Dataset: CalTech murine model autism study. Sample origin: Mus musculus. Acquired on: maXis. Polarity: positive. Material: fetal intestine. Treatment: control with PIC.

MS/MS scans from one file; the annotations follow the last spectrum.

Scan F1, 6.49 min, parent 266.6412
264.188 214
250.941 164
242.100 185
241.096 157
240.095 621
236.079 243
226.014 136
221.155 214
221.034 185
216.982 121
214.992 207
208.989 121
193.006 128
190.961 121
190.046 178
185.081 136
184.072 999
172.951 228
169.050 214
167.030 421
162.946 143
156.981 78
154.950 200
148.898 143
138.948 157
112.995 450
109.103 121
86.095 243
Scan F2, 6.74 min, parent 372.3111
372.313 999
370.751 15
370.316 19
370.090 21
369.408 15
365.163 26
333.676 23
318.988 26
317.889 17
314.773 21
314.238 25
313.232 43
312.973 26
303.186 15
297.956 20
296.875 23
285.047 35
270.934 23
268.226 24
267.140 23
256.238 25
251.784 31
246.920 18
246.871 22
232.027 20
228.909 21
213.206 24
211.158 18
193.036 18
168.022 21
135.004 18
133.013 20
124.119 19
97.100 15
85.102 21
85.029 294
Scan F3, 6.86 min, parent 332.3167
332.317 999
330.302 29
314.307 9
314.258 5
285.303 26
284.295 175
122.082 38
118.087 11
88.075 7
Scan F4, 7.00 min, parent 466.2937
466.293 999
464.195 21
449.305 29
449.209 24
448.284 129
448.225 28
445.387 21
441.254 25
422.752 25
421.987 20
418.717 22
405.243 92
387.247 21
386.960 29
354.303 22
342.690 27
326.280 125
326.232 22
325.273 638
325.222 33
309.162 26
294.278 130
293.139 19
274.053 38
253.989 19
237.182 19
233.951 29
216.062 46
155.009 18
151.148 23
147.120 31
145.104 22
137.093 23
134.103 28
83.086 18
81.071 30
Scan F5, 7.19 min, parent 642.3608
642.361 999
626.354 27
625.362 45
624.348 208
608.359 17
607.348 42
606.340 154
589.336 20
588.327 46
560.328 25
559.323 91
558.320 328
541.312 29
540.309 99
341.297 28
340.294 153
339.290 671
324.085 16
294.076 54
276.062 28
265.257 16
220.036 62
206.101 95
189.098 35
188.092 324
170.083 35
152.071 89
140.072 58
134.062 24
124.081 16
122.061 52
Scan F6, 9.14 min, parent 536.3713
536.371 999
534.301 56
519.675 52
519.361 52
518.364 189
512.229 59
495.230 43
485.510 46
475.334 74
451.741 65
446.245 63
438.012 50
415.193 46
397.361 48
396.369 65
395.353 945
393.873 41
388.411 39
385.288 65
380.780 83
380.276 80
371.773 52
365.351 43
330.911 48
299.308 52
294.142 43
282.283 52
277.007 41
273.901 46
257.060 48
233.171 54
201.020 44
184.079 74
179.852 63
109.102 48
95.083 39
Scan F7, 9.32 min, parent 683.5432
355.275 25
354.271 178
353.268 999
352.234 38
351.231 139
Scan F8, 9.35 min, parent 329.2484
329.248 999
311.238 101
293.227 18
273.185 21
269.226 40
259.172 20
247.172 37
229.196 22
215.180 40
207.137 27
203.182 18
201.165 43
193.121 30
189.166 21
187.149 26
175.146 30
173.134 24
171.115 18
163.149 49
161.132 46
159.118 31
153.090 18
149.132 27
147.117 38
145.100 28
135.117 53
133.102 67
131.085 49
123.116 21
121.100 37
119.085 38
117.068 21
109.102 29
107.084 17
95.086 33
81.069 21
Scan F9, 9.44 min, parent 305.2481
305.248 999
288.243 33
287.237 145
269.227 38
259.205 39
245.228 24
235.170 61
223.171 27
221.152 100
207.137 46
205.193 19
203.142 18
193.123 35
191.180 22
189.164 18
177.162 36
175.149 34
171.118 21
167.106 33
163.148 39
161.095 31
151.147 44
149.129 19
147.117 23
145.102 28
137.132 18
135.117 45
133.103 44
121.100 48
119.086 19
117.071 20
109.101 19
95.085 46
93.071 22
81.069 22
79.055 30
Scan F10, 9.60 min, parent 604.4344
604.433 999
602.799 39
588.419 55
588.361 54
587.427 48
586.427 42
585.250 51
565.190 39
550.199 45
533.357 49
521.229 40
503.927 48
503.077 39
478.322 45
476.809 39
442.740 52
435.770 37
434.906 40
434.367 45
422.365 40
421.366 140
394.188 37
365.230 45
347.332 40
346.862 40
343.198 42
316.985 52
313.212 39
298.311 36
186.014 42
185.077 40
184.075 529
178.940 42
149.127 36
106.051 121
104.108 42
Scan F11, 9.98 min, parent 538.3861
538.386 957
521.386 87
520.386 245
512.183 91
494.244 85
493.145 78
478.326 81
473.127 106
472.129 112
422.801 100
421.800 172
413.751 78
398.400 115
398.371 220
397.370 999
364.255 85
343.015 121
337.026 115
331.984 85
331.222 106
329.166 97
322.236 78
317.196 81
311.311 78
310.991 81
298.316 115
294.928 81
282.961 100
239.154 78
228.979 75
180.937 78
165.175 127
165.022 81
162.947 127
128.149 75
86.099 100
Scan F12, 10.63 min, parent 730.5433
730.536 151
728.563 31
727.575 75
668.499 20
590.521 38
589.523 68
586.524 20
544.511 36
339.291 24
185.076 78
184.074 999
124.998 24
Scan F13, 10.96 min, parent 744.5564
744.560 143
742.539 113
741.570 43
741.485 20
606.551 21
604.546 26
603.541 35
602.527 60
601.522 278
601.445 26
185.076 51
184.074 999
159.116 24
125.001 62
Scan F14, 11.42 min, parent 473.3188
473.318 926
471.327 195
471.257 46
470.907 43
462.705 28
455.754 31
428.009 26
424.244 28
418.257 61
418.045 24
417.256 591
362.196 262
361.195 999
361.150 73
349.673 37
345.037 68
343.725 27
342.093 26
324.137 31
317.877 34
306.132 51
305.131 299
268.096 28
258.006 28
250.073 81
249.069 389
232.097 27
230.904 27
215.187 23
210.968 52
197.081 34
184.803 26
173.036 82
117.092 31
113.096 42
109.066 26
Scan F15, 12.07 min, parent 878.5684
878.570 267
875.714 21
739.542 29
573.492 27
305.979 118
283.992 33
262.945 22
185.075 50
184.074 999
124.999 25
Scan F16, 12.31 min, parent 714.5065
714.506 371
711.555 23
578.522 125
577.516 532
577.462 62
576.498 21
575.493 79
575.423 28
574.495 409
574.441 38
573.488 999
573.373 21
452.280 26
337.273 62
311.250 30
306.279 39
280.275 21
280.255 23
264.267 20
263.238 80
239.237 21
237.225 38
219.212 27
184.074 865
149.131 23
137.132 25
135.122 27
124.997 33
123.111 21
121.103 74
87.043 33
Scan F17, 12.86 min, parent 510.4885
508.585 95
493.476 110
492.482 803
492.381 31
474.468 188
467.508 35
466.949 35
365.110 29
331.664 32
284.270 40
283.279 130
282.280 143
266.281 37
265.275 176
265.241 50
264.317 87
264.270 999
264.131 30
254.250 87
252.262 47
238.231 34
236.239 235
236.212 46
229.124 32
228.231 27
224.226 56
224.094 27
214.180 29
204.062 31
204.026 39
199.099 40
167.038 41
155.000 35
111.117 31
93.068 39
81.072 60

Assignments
F1 (266.6412): No confident match or formula.
F2 (372.3111): The ion is C21H42NO4+. Likely class: Fatty Acyls.
F3 (332.3167): Tentative composition C19H42NO3+.
F4 (466.2937): Main product ions: 448.284 C22H43NO6P+, 405.243 C20H38O6P+. Fragments are those of a lysophosphatidylethanolamine. Mass fits LPE 17:1, C22H44NO7P, as [M+H]+.
F5 (642.3608): Level 4: C33H45F2N7O4 | [M+H]+.
F6 (536.3713): Fragments: 518.364 C27H53NO6P+, 395.353 C25H47O3+. The ion is C27H55NO7P+. (p = 0.94)
F7 (683.5432): The ion is C38H76NaO8+. (p = 0.95)
F8 (329.2484): The ion is C22H33O2+.
F9 (305.2481): The ion is C20H33O2+. Likely class: Fatty Acyls.
F10 (604.4344): [M+H]+ of LPC 24:2, C32H62NO7P (rule-based lipid annotation). Double-bond position and branching are not determined.
F11 (538.3861): [M+H]+ of LPE 22:0, C27H56NO7P (rule-based lipid annotation).
F12 (730.5433): The ion is C40H77NO8P+. Likely class: Glycerophospholipids.
F13 (744.5564): The ion is C41H79NO8P+. Likely class: Glycerophospholipids.
F14 (473.3188): C29H46O3P+; most likely C29H45O3P as [M+H]+. No structure assigned. Likely class: Benzene and substituted derivatives.
Structure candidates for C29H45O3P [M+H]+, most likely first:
  0.25 CC(C)(C)c1ccc(OP(C)(=O)Oc2ccc(C(C)(C)C)cc2C(C)(C)C)c(C(C)(C)C)c1
  0.14 bis(2,4-ditert-butylphenyl) methyl phosphite, COP(Oc1ccc(C(C)(C)C)cc1C(C)(C)C)Oc1ccc(C(C)(C)C)cc1C(C)(C)C
  0.11 Cc1cc(C(C)(C)C)c(OP(O)Oc2ccc(C(C)(C)C)cc2C(C)(C)C)c(C(C)(C)C)c1
  0.50 other
F15 (878.5684): PC 44:12, C52H80NO8P, [M+H]+; phosphatidylcholine by its class-specific fragments.
F16 (714.5065): The ion is C39H73NO8P+. Likely class: Glycerophospholipids.
F17 (510.4885): ceramide; Cer 18:1;O2/14:0; C32H63NO3; [M+H]+.
